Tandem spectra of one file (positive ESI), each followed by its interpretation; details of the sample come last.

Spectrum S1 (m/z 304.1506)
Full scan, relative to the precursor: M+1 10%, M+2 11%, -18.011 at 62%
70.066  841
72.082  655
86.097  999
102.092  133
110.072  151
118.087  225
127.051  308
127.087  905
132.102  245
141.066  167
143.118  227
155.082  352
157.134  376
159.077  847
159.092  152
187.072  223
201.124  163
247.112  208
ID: Likely formula C12H21N3O6 ([M+H]+, ion C12H22N3O6+). Retention 2.2 min. CE 35.
Fragment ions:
70.066 C4H8N+
72.082 C4H10N+
86.097 C5H12N+
102.092 C5H12NO+
110.072 C5H8N3+ (loss of C7H14O6)
118.087 C5H12NO2+ (loss of C7H10N2O4)
127.051 C5H7N2O2+ (loss of C7H15NO4)
127.087 C6H11N2O+ (loss of C6H11NO5)
132.102 C6H14NO2+ (loss of C6H8N2O4)
141.066 C6H9N2O2+ (loss of C6H13NO4)
143.118 C7H15N2O+ (loss of C5H7NO5)
155.082 C7H11N2O2+ (loss of C5H11NO4)
157.134 C8H17N2O+ (loss of C4H5NO5)
159.077 C6H11N2O3+ (loss of C6H11NO3)
159.092 C10H11N2+ (loss of C2H11NO6)
187.072 C7H11N2O4+ (loss of C5H11NO2)
201.124 C9H17N2O3+ (loss of C3H5NO3)

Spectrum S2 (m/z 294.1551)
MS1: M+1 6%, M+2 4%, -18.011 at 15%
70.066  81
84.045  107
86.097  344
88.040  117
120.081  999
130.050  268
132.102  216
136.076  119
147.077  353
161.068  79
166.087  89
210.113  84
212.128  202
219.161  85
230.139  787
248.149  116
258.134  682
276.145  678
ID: Likely formula C12H23NO7 ([M+H]+, ion C12H24NO7+). Class: Carboxylic acids and derivatives. Retention 2.2 min. CE 35.
Fragment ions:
70.066 C4H8N+
84.045 C4H6NO+
86.097 C5H12N+
88.040 C3H6NO2+
120.081 C8H10N+ (loss of C4H14O7)
130.050 C5H8NO3+ (loss of C7H16O4)
132.102 C6H14NO2+ (loss of C6H10O5)
136.076 C8H10NO+ (loss of C4H14O6)
166.087 C9H12NO2+ (loss of C3H12O5)
210.113 C11H16NO3+ (loss of CH8O4)
212.128 C11H18NO3+ (loss of CH6O4)
230.139 C11H20NO4+ (loss of CH2O2 + H2O)
248.149 C11H22NO5+ (loss of CH2O2)
258.134 C12H20NO5+ (loss of 2 H2O)
276.145 C12H22NO6+ (loss of H2O)

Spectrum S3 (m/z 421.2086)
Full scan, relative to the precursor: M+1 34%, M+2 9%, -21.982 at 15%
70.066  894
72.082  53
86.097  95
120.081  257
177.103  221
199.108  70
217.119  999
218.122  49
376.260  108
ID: Likely formula C20H28N4O6 ([M+H]+, ion C20H29N4O6+). Class: Polypeptides. Retention 2.2 min. CE 35.
Chance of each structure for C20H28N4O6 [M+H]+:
CC(O)C(NC(=O)C1CCCN1C(=O)C(Cc1ccccc1)NC(=O)CN)C(=O)O (in silico) 0.20
not listed 0.80
Fragment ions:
70.066 C4H8N+
72.082 C4H10N+
86.097 C5H12N+
120.081 C8H10N+
177.103 C10H13N2O+
199.108 C9H15N2O3+
217.119 C9H17N2O4+

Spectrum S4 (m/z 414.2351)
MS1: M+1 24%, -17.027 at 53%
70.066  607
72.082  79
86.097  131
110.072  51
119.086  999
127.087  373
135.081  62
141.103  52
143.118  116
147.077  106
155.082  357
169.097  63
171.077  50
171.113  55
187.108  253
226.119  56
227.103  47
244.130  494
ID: Likely formula C18H31N5O6 ([M+H]+, ion C18H32N5O6+). Class: Polypeptides. Retention 2.2 min. CE 35.
Fragment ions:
70.066 C4H8N+
72.082 C4H10N+
86.097 C5H12N+
110.072 C5H8N3+
119.086 C9H11+
127.087 C6H11N2O+
135.081 C9H11O+
141.103 C7H13N2O+
143.118 C7H15N2O+
147.077 C5H11N2O3+
155.082 C7H11N2O2+
169.097 C8H13N2O2+
171.077 C7H11N2O3+
171.113 C8H15N2O2+
187.108 C8H15N2O3+
226.119 C10H16N3O3+ (loss of C8H16N2O3)
227.103 C10H15N2O4+ (loss of C8H17N3O2)
244.130 C10H18N3O4+ (loss of C8H14N2O2)

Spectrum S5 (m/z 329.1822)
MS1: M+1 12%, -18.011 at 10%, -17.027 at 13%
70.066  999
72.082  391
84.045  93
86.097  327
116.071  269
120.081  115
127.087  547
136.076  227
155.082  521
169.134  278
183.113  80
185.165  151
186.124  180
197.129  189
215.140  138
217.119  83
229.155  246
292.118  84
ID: Likely formula C14H24N4O5 ([M+H]+, ion C14H25N4O5+). Class: Polypeptides. Retention 2.2 min. CE 35.
Fragment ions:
70.066 C4H8N+
72.082 C4H10N+
84.045 C4H6NO+
86.097 C5H12N+
116.071 C5H10NO2+
120.081 C8H10N+
127.087 C6H11N2O+
136.076 C8H10NO+ (loss of C6H15N3O4)
155.082 C7H11N2O2+ (loss of C7H14N2O3)
169.134 C9H17N2O+ (loss of C5H8N2O4)
183.113 C9H15N2O2+ (loss of C5H10N2O3)
185.165 C10H21N2O+ (loss of C4H4N2O4)
186.124 C8H16N3O2+ (loss of C6H9NO3)
197.129 C10H17N2O2+ (loss of C4H8N2O3)
215.140 C10H19N2O3+ (loss of C4H6N2O2)
217.119 C9H17N2O4+ (loss of C5H8N2O)
229.155 C11H21N2O3+ (loss of C3H4N2O2)

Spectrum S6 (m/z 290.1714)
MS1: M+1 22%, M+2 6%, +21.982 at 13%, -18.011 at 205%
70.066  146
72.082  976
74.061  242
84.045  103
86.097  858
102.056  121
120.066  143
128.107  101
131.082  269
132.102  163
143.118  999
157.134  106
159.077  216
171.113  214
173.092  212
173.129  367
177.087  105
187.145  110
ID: Likely formula C12H23N3O5 ([M+H]+, ion C12H24N3O5+). Retention 2.2 min. CE 35.
Chance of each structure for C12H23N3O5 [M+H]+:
Gly-Thr-Ile, CCC(C)C(NC(=O)C(NC(=O)CN)C(C)O)C(=O)O 0.08
Ser-Ala-Ile, CCC(C)C(NC(=O)C(C)NC(=O)C(N)CO)C(=O)O 0.04
Gly-Ile-Thr, CCC(C)C(NC(=O)CN)C(=O)NC(C(=O)O)C(C)O 0.04
not listed 0.84
Fragment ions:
70.066 C4H8N+
72.082 C4H10N+
74.061 C3H8NO+
84.045 C4H6NO+
86.097 C5H12N+
102.056 C4H8NO2+ (loss of C8H16N2O3)
120.066 C4H10NO3+ (loss of C8H14N2O2)
128.107 C7H14NO+ (loss of C5H10N2O4)
131.082 C5H11N2O2+ (loss of C7H13NO3)
132.102 C6H14NO2+ (loss of C6H10N2O3)
143.118 C7H15N2O+ (loss of C5H9NO4)
157.134 C8H17N2O+ (loss of C4H7NO4)
159.077 C6H11N2O3+ (loss of C6H13NO2)
171.113 C8H15N2O2+ (loss of C4H9NO3)
173.092 C7H13N2O3+ (loss of C5H11NO2)
173.129 C8H17N2O2+ (loss of C4H7NO3)
177.087 C6H13N2O4+ (loss of C6H11NO)
187.145 C9H19N2O2+ (loss of C3H5NO3)

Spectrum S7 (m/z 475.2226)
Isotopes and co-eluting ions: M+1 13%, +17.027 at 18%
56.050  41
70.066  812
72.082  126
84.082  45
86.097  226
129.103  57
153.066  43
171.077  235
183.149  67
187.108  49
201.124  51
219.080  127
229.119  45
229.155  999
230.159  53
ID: Likely formula C20H34N4O7S ([M+H]+, ion C20H35N4O7S+). Retention 2.2 min. CE 35.
Chance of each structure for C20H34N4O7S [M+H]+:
CCC(C)C(NC(=O)C1CCCN1C(=O)C(CCSC)NC(=O)C(N)CC(=O)O)C(=O)O (in silico) 0.08
CSCCC(NC(=O)C(N)CC(=O)O)C(=O)N1CCCC1C(=O)NC(CC(C)C)C(=O)O (in silico) 0.04
not listed 0.88
Fragment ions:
56.050 C3H6N+
70.066 C4H8N+
72.082 C4H10N+
84.082 C5H10N+
86.097 C5H12N+
129.103 C6H13N2O+
153.066 C7H9N2O2+
171.077 C7H11N2O3+
183.149 C10H19N2O+
187.108 C8H15N2O3+
201.124 C9H17N2O3+
219.080 C8H15N2O3S+
229.119 C10H17N2O4+
229.155 C11H21N2O3+

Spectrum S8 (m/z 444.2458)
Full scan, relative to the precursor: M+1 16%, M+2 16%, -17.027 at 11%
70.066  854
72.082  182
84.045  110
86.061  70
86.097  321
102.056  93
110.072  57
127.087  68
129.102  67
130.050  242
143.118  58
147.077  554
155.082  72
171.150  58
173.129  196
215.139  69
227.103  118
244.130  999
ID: Likely formula C19H33N5O7 ([M+H]+, ion C19H34N5O7+). Retention 2.2 min. CE 35.
Fragment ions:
70.066 C4H8N+
72.082 C4H10N+
84.045 C4H6NO+
86.061 C4H8NO+
86.097 C5H12N+
102.056 C4H8NO2+
110.072 C5H8N3+
127.087 C6H11N2O+
129.102 C6H13N2O+
130.050 C5H8NO3+
143.118 C7H15N2O+
147.077 C5H11N2O3+
155.082 C7H11N2O2+
171.150 C9H19N2O+
173.129 C8H17N2O2+
215.139 C10H19N2O3+
227.103 C10H15N2O4+
244.130 C10H18N3O4+

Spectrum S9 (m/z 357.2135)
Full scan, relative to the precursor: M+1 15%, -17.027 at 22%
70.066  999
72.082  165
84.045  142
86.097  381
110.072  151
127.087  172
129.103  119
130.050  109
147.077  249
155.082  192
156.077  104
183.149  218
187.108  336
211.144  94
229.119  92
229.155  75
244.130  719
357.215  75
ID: Likely formula C16H28N4O5 ([M+H]+, ion C16H29N4O5+). Retention 2.2 min. CE 35.
Fragment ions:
70.066 C4H8N+
72.082 C4H10N+
84.045 C4H6NO+
86.097 C5H12N+
110.072 C5H8N3+
127.087 C6H11N2O+
129.103 C6H13N2O+
130.050 C5H8NO3+
147.077 C5H11N2O3+
155.082 C7H11N2O2+
156.077 C6H10N3O2+
183.149 C10H19N2O+ (loss of C6H10N2O4)
187.108 C8H15N2O3+ (loss of C8H14N2O2)
211.144 C11H19N2O2+ (loss of C5H10N2O3)
229.119 C10H17N2O4+ (loss of C6H12N2O)
229.155 C11H21N2O3+ (loss of C5H8N2O2)
244.130 C10H18N3O4+ (loss of C6H11NO)
357.215 C16H29N4O5+ (precursor)

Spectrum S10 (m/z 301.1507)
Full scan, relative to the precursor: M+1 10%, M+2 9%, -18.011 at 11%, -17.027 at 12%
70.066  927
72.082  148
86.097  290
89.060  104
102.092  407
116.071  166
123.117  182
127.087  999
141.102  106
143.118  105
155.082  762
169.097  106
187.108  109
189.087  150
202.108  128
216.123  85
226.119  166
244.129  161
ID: Likely formula C12H20N4O5 ([M+H]+, ion C12H21N4O5+). Class: Polypeptides. Retention 2.2 min. CE 35.
Fragment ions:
70.066 C4H8N+
72.082 C4H10N+
86.097 C5H12N+
89.060 C4H9O2+
102.092 C5H12NO+ (loss of C7H9N3O4)
116.071 C5H10NO2+ (loss of C7H11N3O3)
123.117 C9H15+ (loss of C3H6N4O5)
127.087 C6H11N2O+ (loss of C6H10N2O4)
141.102 C7H13N2O+ (loss of C5H8N2O4)
143.118 C7H15N2O+ (loss of C5H6N2O4)
155.082 C7H11N2O2+ (loss of C5H10N2O3)
169.097 C8H13N2O2+ (loss of C4H8N2O3)
187.108 C8H15N2O3+ (loss of C4H6N2O2)
189.087 C7H13N2O4+ (loss of C5H8N2O)
202.108 C9H16NO4+ (loss of C3H5N3O)
216.123 C10H18NO4+ (loss of C2H3N3O)
226.119 C10H16N3O3+ (loss of C2H5NO2)
244.129 C10H18N3O4+ (loss of C2H3NO)

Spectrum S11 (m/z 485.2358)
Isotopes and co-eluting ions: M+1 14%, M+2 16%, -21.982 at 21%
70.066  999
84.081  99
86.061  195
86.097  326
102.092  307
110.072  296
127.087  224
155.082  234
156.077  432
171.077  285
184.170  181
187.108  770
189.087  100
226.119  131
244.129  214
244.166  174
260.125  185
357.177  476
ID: Likely formula C20H32N6O8 ([M+H]+, ion C20H33N6O8+). Class: Polypeptides. Retention 2.2 min. CE 35.
Fragment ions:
70.066 C4H8N+
84.081 C5H10N+
86.061 C4H8NO+
86.097 C5H12N+
102.092 C5H12NO+
110.072 C5H8N3+
127.087 C6H11N2O+
155.082 C7H11N2O2+
156.077 C6H10N3O2+
171.077 C7H11N2O3+
184.170 C11H22NO+
187.108 C8H15N2O3+
189.087 C7H13N2O4+
226.119 C10H16N3O3+
244.129 C10H18N3O4+
244.166 C11H22N3O3+
260.125 C10H18N3O5+
357.177 C15H25N4O6+ (loss of C5H8N2O2)

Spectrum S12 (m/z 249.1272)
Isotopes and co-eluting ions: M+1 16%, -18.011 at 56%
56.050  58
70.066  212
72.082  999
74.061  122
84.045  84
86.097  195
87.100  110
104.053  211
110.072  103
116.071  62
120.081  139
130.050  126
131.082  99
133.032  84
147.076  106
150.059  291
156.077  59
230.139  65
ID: Ion C10H21N2O3S+; neutral C10H20N2O3S, RDBE 2; structure open. Retention 2.2 min. CE 35.
Fragment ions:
56.050 C3H6N+ (loss of C7H15NO3S)
70.066 C4H8N+ (loss of C6H13NO3S)
72.082 C4H10N+ (loss of C6H11NO3S)
74.061 C3H8NO+ (loss of C7H13NO2S)
84.045 C4H6NO+ (loss of C6H15NO2S)
86.097 C5H12N+ (loss of C5H9NO3S)
104.053 C4H10NS+ (loss of C6H11NO3)
116.071 C5H10NO2+ (loss of C5H11NOS)
120.081 C8H10N+ (loss of C2H11NO3S)
130.050 C5H8NO3+ (loss of C5H13NS)
131.082 C5H11N2O2+ (loss of C5H10OS)
133.032 C5H9O2S+ (loss of C5H12N2O)
147.076 C5H11N2O3+ (loss of C5H10S)
150.059 C5H12NO2S+ (loss of C5H9NO)

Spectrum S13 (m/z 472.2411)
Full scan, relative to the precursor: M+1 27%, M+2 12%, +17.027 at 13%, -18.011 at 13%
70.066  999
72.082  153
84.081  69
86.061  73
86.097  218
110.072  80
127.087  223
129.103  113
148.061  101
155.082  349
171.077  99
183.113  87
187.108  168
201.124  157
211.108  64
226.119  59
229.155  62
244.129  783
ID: Likely formula C20H33N5O8 ([M+H]+, ion C20H34N5O8+). Retention 2.2 min. CE 35.
Fragment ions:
70.066 C4H8N+
72.082 C4H10N+
84.081 C5H10N+
86.061 C4H8NO+
86.097 C5H12N+
110.072 C5H8N3+
127.087 C6H11N2O+
129.103 C6H13N2O+
148.061 C5H10NO4+
155.082 C7H11N2O2+
171.077 C7H11N2O3+
183.113 C9H15N2O2+
187.108 C8H15N2O3+
201.124 C9H17N2O3+
211.108 C10H15N2O3+
226.119 C10H16N3O3+
229.155 C11H21N2O3+
244.129 C10H18N3O4+

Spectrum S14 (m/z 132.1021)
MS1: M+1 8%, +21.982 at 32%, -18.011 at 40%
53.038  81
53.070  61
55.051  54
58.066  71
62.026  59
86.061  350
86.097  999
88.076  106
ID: The ion is C6H14NO2+. Class: Carboxylic acids and derivatives. May be an in-source fragment. Retention 2.2 min. CE 35.
Fragment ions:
58.066 C3H8N+ (loss of C3H6O2)
86.061 C4H8NO+ (loss of C2H6O)
86.097 C5H12N+ (loss of CH2O2)
88.076 C4H10NO+ (loss of C2H4O)

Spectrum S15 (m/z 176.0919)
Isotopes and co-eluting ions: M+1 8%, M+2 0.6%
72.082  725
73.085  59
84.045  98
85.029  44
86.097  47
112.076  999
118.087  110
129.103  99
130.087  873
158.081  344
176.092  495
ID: The ion is C7H14NO4+. Class: Carboxylic acids and derivatives. Retention 2.3 min. CE 35.
Fragment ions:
72.082 C4H10N+ (loss of C3H4O4)
84.045 C4H6NO+ (loss of C3H8O3)
85.029 C4H5O2+ (loss of C3H9NO2)
86.097 C5H12N+ (loss of C2H2O4)
112.076 C6H10NO+ (loss of CH2O2 + H2O)
118.087 C5H12NO2+ (loss of C2H2O2)
130.087 C6H12NO2+ (loss of CH2O2)
158.081 C7H12NO3+ (loss of H2O)
176.092 C7H14NO4+ (precursor)

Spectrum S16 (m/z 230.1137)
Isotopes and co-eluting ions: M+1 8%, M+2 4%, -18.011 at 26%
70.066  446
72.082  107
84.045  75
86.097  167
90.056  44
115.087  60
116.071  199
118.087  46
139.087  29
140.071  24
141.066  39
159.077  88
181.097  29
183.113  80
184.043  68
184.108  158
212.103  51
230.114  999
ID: Likely formula C9H15N3O4 ([M+H]+, ion C9H16N3O4+). Retention 2.3 min. CE 35.
Fragment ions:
70.066 C4H8N+ (loss of C5H8N2O4)
72.082 C4H10N+ (loss of C5H6N2O4)
84.045 C4H6NO+ (loss of C5H10N2O3)
86.097 C5H12N+ (loss of C4H4N2O4)
90.056 C3H8NO2+ (loss of C6H8N2O2)
115.087 C5H11N2O+ (loss of C4H5NO3)
116.071 C5H10NO2+ (loss of C4H6N2O2)
118.087 C5H12NO2+ (loss of C4H4N2O2)
139.087 C7H11N2O+ (loss of C2H5NO3)
140.071 C7H10NO2+ (loss of C2H6N2O2)
141.066 C6H9N2O2+ (loss of C3H7NO2)
159.077 C6H11N2O3+ (loss of C3H5NO)
184.108 C8H14N3O2+ (loss of CH2O2)
212.103 C9H14N3O3+ (loss of H2O)
230.114 C9H16N3O4+ (precursor)

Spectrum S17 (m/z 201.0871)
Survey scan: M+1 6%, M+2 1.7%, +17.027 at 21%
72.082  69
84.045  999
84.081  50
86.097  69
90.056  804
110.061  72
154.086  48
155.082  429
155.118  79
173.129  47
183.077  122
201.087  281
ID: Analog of Pyroglutamylvaline (CC(C)C(NC(=O)C1CCC(=O)N1)C(=O)O); mass difference -28.0313, -C2H4. Likely C8H12N2O4, observed as [M+H]+. The formula is firmer than the structure. Retention 2.3 min. CE 35.
Fragment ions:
72.082 C4H10N+ (loss of C4H3NO4)
84.045 C4H6NO+ (loss of C4H7NO3)
86.097 C5H12N+ (loss of C3HNO4)
90.056 C3H8NO2+ (loss of C5H5NO2)
110.061 C6H8NO+ (loss of C2H5NO3)
155.082 C7H11N2O2+ (loss of CH2O2)
183.077 C8H11N2O3+ (loss of H2O)
201.087 C8H13N2O4+ (precursor)

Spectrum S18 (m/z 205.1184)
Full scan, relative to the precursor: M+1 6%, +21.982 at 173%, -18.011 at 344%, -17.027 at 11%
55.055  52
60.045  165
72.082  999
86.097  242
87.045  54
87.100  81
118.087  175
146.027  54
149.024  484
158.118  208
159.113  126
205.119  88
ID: Likely formula C8H16N2O4 ([M+H]+, ion C8H17N2O4+). Class: Carboxylic acids and derivatives. Retention 2.3 min. CE 35.
Fragment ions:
55.055 C4H7+ (loss of C4H10N2O4)
60.045 C2H6NO+ (loss of C6H11NO3)
72.082 C4H10N+ (loss of C4H7NO4)
86.097 C5H12N+ (loss of C3H5NO4)
87.045 C4H7O2+ (loss of C4H10N2O2)
118.087 C5H12NO2+ (loss of C3H5NO2)
159.113 C7H15N2O2+ (loss of CH2O2)
205.119 C8H17N2O4+ (precursor)

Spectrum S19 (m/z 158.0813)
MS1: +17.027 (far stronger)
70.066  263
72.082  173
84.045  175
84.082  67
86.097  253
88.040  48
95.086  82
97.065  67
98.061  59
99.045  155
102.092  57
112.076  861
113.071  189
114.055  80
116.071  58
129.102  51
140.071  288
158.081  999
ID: The ion is C7H12NO3+. Retention 2.3 min. CE 35.
Fragment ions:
70.066 C4H8N+ (loss of C3H4O3)
72.082 C4H10N+ (loss of C3H2O3)
84.045 C4H6NO+ (loss of C3H6O2)
84.082 C5H10N+ (loss of C2H2O3)
86.097 C5H12N+ (loss of C2O3)
88.040 C3H6NO2+ (loss of C4H6O)
97.065 C6H9O+ (loss of CH3NO2)
98.061 C5H8NO+ (loss of C2H4O2)
99.045 C5H7O2+ (loss of C2H5NO)
102.092 C5H12NO+ (loss of C2O2)
112.076 C6H10NO+ (loss of CH2O2)
114.055 C5H8NO2+ (loss of C2H4O)
116.071 C5H10NO2+ (loss of C2H2O)
140.071 C7H10NO2+ (loss of H2O)
158.081 C7H12NO3+ (precursor)

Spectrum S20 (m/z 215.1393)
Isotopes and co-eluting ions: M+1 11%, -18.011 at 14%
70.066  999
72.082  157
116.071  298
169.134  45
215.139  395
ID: [M+H]+ of H-Pro-Val-OH (C10H18N2O3); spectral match. CC(C)C(NC(=O)C1CCCN1)C(=O)O Stereochemistry is not determined. Retention 2.3 min. CE 35.
Fragment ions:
70.066 C4H8N+ pyrrolinium (proline/pyrrolidine immonium)
72.082 C4H10N+ valine immonium
116.071 C5H10NO2+ (*NC(C(=O)O)C(C)C)
169.134 C9H17N2O+ (loss of CH2O2)
215.139 C10H19N2O3+ (precursor)

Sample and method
Sample origin: Bacteroides thetaiotaomicron
Instrument: Thermo Q-Exactive HF
Preparation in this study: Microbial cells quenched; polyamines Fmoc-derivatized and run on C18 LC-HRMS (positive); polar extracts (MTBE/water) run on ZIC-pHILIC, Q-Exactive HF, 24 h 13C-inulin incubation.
Time: 24 h
Treatment: 13C-labelled inulin tracer
Strain: ATCC 29148
Material: microbial cells
Method: HILIC-HRMS
Dataset: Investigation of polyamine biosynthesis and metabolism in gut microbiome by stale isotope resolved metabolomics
